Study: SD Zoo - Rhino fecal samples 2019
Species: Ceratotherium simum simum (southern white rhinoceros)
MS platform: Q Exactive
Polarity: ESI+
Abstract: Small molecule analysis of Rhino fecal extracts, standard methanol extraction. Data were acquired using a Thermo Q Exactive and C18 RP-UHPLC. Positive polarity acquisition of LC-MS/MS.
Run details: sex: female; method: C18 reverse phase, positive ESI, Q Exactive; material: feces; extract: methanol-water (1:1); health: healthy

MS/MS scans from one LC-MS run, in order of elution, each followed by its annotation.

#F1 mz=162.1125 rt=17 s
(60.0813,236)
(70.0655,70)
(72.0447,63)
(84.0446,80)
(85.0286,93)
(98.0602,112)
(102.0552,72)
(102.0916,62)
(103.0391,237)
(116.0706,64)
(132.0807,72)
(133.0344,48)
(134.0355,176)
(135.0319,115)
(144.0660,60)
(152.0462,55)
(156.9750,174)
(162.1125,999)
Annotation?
The ion is C7H16NO3+. (p = 0.99).
Fragment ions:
  60.0813 C3H10N+ loss of C4H6O3
  70.0655 C4H8N+ loss of C3H8O3
  72.0447 C3H6NO+ loss of C4H10O2
  84.0446 C4H6NO+ loss of C3H10O2
  85.0286 C4H5O2+ loss of C3H11NO
  98.0602 C5H8NO+ loss of C2H8O2
  102.0552 C4H8NO2+ loss of C3H8O
  102.0916 C5H12NO+ loss of C2H4O2
  103.0391 C4H7O3+ loss of C3H9N
  116.0706 C5H10NO2+ loss of C2H6O
  162.1125 precursor

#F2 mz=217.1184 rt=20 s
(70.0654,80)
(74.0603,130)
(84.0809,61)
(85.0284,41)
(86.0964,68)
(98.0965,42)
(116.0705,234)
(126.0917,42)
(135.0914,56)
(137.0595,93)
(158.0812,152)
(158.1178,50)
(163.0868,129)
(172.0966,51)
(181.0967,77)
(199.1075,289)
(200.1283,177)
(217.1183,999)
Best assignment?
Likely formula C9H16N2O4 ([M+H]+, ion C9H17N2O4+). (p = 0.93).
Fragment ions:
  70.0654 C4H8N+ loss of C5H9NO4
  74.0603 C3H8NO+ loss of C6H9NO3
  84.0809 C5H10N+ loss of C4H7NO4
  85.0284 C4H5O2+ loss of C5H12N2O2
  86.0964 C5H12N+ loss of C4H5NO4
  98.0965 C6H12N+ loss of C3H5NO4
  116.0705 C5H10NO2+ loss of C4H7NO2
  126.0917 C7H12NO+ loss of C2H5NO3
  135.0914 C8H11N2+ loss of CH6O4
  137.0595 C8H9O2+ loss of CH8N2O2
  158.0812 C7H12NO3+ loss of C2H5NO
  158.1178 C8H16NO2+ loss of CHNO2
  163.0868 C9H11N2O+ loss of 3 H2O
  172.0966 C8H14NO3+ loss of CH3NO
  181.0967 C9H13N2O2+ loss of 2 H2O
  199.1075 C9H15N2O3+ loss of H2O
  217.1183 precursor

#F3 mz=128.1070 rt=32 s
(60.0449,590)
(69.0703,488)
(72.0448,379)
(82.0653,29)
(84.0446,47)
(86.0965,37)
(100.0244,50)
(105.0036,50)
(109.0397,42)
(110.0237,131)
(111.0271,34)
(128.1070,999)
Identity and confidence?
The ion is C7H14NO+. (p = 1.00).
Fragment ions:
  60.0449 C2H6NO+ loss of C5H8
  69.0703 C5H9+ loss of C2H5NO
  72.0448 C3H6NO+ loss of C4H8
  82.0653 C5H8N+ loss of C2H6O
  84.0446 C4H6NO+ loss of C3H8
  86.0965 C5H12N+ loss of C2H2O
  128.1070 precursor
